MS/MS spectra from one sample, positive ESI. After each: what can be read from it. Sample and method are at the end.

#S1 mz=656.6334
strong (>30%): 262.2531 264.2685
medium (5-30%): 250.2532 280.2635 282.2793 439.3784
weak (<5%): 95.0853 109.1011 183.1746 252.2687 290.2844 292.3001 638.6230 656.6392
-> Lipid: Cer 44:3;O2 (C44H83NO3, [M+H-H2O]+). Only the total of carbons and double bonds is known. Eluted at 64.2 min.
Assigned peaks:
  250.2532 = C17H32N+
  252.2687 = C17H34N+
  262.2531 = C18H32N+
  264.2685 = C18H34N+
  280.2635 = C18H34NO+
  282.2793 = C18H36NO+
  656.6392 = C44H82NO2+ (precursor)

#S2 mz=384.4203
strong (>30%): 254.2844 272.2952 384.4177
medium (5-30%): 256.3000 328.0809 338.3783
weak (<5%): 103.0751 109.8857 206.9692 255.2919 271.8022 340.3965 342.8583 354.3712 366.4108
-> Composition C25H54NO+; not identified further. Likely class: Organonitrogen compounds. Confidence 0.96. Eluted at 64.6 min.
Assigned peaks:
  254.2844 = C17H36N+
  256.3000 = C17H38N+
  272.2952 = C17H38NO+
  338.3783 = C23H48N+ (loss of C2H6O)
  354.3712 = C23H48NO+ (loss of C2H6)
  366.4108 = C25H52N+ (loss of H2O)
  384.4177 = C25H54NO+ (precursor)

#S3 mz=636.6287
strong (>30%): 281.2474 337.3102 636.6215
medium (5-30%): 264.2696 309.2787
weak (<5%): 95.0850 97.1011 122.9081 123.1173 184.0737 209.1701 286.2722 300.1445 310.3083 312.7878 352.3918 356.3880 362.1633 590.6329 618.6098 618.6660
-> Composition C41H82NO3+; not identified further. Confidence 0.94. Eluted at 64.7 min.
Assigned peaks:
  264.2696 = C18H34N+
  281.2474 = C18H33O2+
  309.2787 = C20H37O2+
  337.3102 = C22H41O2+
  636.6215 = C41H82NO3+ (precursor)

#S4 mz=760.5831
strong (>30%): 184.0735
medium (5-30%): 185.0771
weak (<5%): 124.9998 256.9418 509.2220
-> Level 3: PC 34:1 | C42H82NO8P | [M+H]+. Eluted at 64.9 min.
Assigned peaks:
  124.9998 = C2H6O4P+
  184.0735 = C5H15NO4P+

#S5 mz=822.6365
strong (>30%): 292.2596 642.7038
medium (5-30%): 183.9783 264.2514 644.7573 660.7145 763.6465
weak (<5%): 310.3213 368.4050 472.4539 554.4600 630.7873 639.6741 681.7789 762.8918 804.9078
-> Not annotated. Eluted at 65.0 min.

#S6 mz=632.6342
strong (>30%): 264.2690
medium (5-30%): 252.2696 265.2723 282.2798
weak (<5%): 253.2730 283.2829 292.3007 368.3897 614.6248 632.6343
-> Cer 18:1;O2/24:0, C42H83NO3, [M+H-H2O]+; ceramide by its class-specific fragments. Eluted at 65.5 min.
Assigned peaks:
  252.2696 = C17H34N+
  264.2690 = C18H34N+
  282.2798 = C18H36NO+
  632.6343 = C42H82NO2+ (precursor)

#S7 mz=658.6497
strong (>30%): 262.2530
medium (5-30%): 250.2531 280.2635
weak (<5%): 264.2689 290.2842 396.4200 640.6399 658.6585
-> Composition C44H84NO2+; not identified further. Likely class: Fatty Acyls. Confidence 0.99. Eluted at 66.1 min.
Assigned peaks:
  250.2531 = C17H32N+
  262.2530 = C18H32N+
  280.2635 = C18H34NO+

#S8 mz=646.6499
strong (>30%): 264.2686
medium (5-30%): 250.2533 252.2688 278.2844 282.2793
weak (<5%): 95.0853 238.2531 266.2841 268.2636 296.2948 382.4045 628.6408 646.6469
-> ceramide; Cer 18:1;O2/25:0; C43H85NO3; [M+H-H2O]+. Eluted at 66.5 min.
Assigned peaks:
  250.2533 = C17H32N+
  252.2688 = C17H34N+
  264.2686 = C18H34N+
  278.2844 = C19H36N+
  282.2793 = C18H36NO+
  646.6469 = C43H84NO2+ (precursor)

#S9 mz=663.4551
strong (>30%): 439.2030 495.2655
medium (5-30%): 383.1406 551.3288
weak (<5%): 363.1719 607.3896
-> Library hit: Tris(2,4-di-tert-butylphenyl)phosphate; C42H63O4P; [M+H]+; CC(C)(C)c1ccc(OP(=O)(Oc2ccc(C(C)(C)C)cc2C(C)(C)C)Oc2ccc(C(C)(C)C)cc2C(C)(C)C)c(C(C)(C)C)c1. Class: Organic acids and derivatives > Organic phosphoric acids and derivatives. Eluted at 66.6 min.
Assigned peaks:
  383.1406 = C22H24O4P+
  439.2030 = C26H32O4P+
  495.2655 = C30H40O4P+
  551.3288 = C34H48O4P+
  607.3896 = C38H56O4P+ (loss of C4H8)

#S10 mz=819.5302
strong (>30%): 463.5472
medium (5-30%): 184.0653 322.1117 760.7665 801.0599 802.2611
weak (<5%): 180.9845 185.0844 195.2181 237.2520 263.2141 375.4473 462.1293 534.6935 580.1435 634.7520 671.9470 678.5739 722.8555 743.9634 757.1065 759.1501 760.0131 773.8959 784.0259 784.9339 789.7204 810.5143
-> Unassigned. Eluted at 66.8 min.

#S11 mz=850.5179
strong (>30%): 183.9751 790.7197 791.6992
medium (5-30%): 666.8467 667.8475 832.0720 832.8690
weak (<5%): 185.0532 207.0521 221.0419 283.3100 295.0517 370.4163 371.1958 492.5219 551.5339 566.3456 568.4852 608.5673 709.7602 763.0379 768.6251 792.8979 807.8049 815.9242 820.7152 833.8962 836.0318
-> Not annotated. Eluted at 67.6 min.

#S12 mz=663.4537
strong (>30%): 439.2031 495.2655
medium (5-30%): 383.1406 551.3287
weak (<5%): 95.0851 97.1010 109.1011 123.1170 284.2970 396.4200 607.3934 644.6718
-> Putatively Tris(2,4-di-tert-butylphenyl)phosphate (C42H63O4P, [M+H]+): CC(C)(C)c1ccc(OP(=O)(Oc2ccc(C(C)(C)C)cc2C(C)(C)C)Oc2ccc(C(C)(C)C)cc2C(C)(C)C)c(C(C)(C)C)c1. Belongs to Organic acids and derivatives / Organic phosphoric acids and derivatives. Eluted at 67.7 min.
Assigned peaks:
  383.1406 = C22H24O4P+
  439.2031 = C26H32O4P+
  495.2655 = C30H40O4P+
  551.3287 = C34H48O4P+
  607.3934 = C38H56O4P+ (loss of C4H8)

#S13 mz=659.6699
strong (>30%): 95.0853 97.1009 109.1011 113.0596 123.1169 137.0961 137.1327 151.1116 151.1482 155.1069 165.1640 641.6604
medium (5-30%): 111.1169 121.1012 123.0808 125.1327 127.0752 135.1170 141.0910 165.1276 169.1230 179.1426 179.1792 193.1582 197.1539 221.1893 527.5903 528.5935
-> Best ion formula, uncertain: C45H87O2+. This ion alone may not settle the call. Confidence 0.60. Eluted at 67.8 min.
Assigned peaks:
  95.0853 = C7H11+
  97.1009 = C7H13+
  109.1011 = C8H13+
  111.1169 = C8H15+
  113.0596 = C6H9O2+
  121.1012 = C9H13+
  123.0808 = C8H11O+
  123.1169 = C9H15+
  125.1327 = C9H17+
  127.0752 = C7H11O2+
  135.1170 = C10H15+
  137.0961 = C9H13O+
  137.1327 = C10H17+
  141.0910 = C8H13O2+
  151.1116 = C10H15O+
  151.1482 = C11H19+
  155.1069 = C9H15O2+
  165.1276 = C11H17O+
  165.1640 = C12H21+
  169.1230 = C10H17O2+
  179.1426 = C12H19O+
  179.1792 = C13H23+
  193.1582 = C13H21O+
  197.1539 = C12H21O2+
  221.1893 = C15H25O+
  641.6604 = C45H85O+ (loss of H2O)

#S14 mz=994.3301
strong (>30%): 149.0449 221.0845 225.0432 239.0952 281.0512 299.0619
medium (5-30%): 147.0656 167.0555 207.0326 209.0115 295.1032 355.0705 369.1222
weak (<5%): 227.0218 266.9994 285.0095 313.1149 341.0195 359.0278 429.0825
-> Unknown. Eluted at 68.2 min.

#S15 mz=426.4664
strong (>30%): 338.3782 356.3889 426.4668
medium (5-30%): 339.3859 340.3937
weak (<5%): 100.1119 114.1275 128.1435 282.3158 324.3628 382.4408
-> Composition C28H60NO+; not identified further. Likely class: Organonitrogen compounds. Confidence 0.98. Eluted at 68.2 min.
Assigned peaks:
  338.3782 = C23H48N+ (loss of C5H12O)
  340.3937 = C23H50N+ (loss of C5H10O)
  356.3889 = C23H50NO+ (loss of C5H10)
  382.4408 = C26H56N+ (loss of C2H4O)
  426.4668 = C28H60NO+ (precursor)

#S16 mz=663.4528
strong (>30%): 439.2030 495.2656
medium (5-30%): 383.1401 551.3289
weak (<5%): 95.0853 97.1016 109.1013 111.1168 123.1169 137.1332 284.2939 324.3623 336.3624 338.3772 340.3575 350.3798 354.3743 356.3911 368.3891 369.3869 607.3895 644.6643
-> [M+H]+, C42H63O4P, CC(C)(C)c1ccc(OP(=O)(Oc2ccc(C(C)(C)C)cc2C(C)(C)C)Oc2ccc(C(C)(C)C)cc2C(C)(C)C)c(C(C)(C)C)c1, Tris(2,4-di-tert-butylphenyl)phosphate [level 2]. Class: Organic acids and derivatives / Organic phosphoric acids and derivatives. Eluted at 69.3 min.
Assigned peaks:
  383.1401 = C22H24O4P+
  439.2030 = C26H32O4P+
  495.2656 = C30H40O4P+
  551.3289 = C34H48O4P+
  607.3895 = C38H56O4P+ (loss of C4H8)

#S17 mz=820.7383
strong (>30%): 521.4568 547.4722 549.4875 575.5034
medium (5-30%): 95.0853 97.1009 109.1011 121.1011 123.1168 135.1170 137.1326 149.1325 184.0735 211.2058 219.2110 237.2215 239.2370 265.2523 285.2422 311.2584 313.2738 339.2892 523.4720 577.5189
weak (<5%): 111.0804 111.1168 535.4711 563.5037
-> triacylglycerol; TG 48:2; C51H94O6; [M+NH4]+. Eluted at 69.8 min.
Assigned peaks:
  95.0853 = C7H11+
  97.1009 = C7H13+
  109.1011 = C8H13+
  111.0804 = C7H11O+
  111.1168 = C8H15+
  121.1011 = C9H13+
  123.1168 = C9H15+
  135.1170 = C10H15+
  137.1326 = C10H17+
  149.1325 = C11H17+
  211.2058 = C14H27O+
  219.2110 = C16H27+
  237.2215 = C16H29O+
  239.2370 = C16H31O+
  265.2523 = C18H33O+
  285.2422 = C17H33O3+
  311.2584 = C19H35O3+
  313.2738 = C19H37O3+
  339.2892 = C21H39O3+
  521.4568 = C33H61O4+
  523.4720 = C33H63O4+
  535.4711 = C34H63O4+
  547.4722 = C35H63O4+
  549.4875 = C35H65O4+
  575.5034 = C37H67O4+
  577.5189 = C37H69O4+

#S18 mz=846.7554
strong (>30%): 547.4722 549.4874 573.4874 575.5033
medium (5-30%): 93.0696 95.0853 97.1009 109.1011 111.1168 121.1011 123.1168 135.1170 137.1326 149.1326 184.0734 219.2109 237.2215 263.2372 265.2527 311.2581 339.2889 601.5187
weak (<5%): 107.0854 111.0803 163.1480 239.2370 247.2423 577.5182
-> triacylglycerol; TG 50:3; C53H96O6; [M+NH4]+. Eluted at 69.9 min.
Assigned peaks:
  93.0696 = C7H9+
  95.0853 = C7H11+
  97.1009 = C7H13+
  107.0854 = C8H11+
  109.1011 = C8H13+
  111.0803 = C7H11O+
  111.1168 = C8H15+
  121.1011 = C9H13+
  123.1168 = C9H15+
  135.1170 = C10H15+
  137.1326 = C10H17+
  149.1326 = C11H17+
  163.1480 = C12H19+
  219.2109 = C16H27+
  237.2215 = C16H29O+
  239.2370 = C16H31O+
  263.2372 = C18H31O+
  265.2527 = C18H33O+
  311.2581 = C19H35O3+
  339.2889 = C21H39O3+
  547.4722 = C35H63O4+
  549.4874 = C35H65O4+
  573.4874 = C37H65O4+
  575.5033 = C37H67O4+
  577.5182 = C37H69O4+
  601.5187 = C39H69O4+

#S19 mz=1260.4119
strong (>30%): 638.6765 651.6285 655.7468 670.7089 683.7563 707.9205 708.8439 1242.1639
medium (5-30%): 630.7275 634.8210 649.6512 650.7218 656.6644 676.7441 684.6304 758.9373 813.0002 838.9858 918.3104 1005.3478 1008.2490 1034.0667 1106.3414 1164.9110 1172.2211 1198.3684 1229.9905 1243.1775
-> No confident match or formula. Eluted at 70.1 min.

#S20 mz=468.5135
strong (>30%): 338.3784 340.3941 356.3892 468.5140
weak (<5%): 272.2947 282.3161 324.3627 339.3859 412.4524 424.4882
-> C31H66NO+; most likely C31H66NO as [M]+. No structure assigned. Confidence 0.85. Eluted at 70.1 min.
Assigned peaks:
  338.3784 = C23H48N+
  340.3941 = C23H50N+
  356.3892 = C23H50NO+
  424.4882 = C29H62N+ (loss of C2H4O)
  468.5140 = C31H66NO+ (precursor)

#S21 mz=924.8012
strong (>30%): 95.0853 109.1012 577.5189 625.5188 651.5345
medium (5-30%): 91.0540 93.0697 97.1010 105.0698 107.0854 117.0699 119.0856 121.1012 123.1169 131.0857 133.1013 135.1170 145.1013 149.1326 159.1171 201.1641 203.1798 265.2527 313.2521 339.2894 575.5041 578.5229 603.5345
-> Lipid: TG 56:6 (C59H102O6, [M+NH4]+). Eluted at 70.5 min.
Assigned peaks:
  91.0540 = C7H7+
  93.0697 = C7H9+
  95.0853 = C7H11+
  97.1010 = C7H13+
  105.0698 = C8H9+
  107.0854 = C8H11+
  109.1012 = C8H13+
  117.0699 = C9H9+
  119.0856 = C9H11+
  121.1012 = C9H13+
  123.1169 = C9H15+
  131.0857 = C10H11+
  133.1013 = C10H13+
  135.1170 = C10H15+
  145.1013 = C11H13+
  149.1326 = C11H17+
  159.1171 = C12H15+
  201.1641 = C15H21+
  203.1798 = C15H23+
  265.2527 = C18H33O+
  313.2521 = C22H33O+
  339.2894 = C21H39O3+
  575.5041 = C37H67O4+
  577.5189 = C37H69O4+
  603.5345 = C39H71O4+
  625.5188 = C41H69O4+
  651.5345 = C43H71O4+

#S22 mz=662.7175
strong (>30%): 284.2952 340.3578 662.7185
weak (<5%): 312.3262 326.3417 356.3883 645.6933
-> Best ion formula, uncertain: C45H92NO+. Confidence 0.67. Eluted at 70.8 min.
Assigned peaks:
  284.2952 = C18H38NO+
  312.3262 = C20H42NO+
  340.3578 = C22H46NO+
  662.7185 = C45H92NO+ (precursor)

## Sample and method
Organism: Homo sapiens
Mass spectrometer: LTQ Orbitrap Velos
Sample metadata: treatment: icMERS-CoV infection; material: primary lung fibroblasts; method: lipidomics LC-MS/MS, positive mode, HSS T3, LTQ Orbitrap Velos; time: 0 h
Study: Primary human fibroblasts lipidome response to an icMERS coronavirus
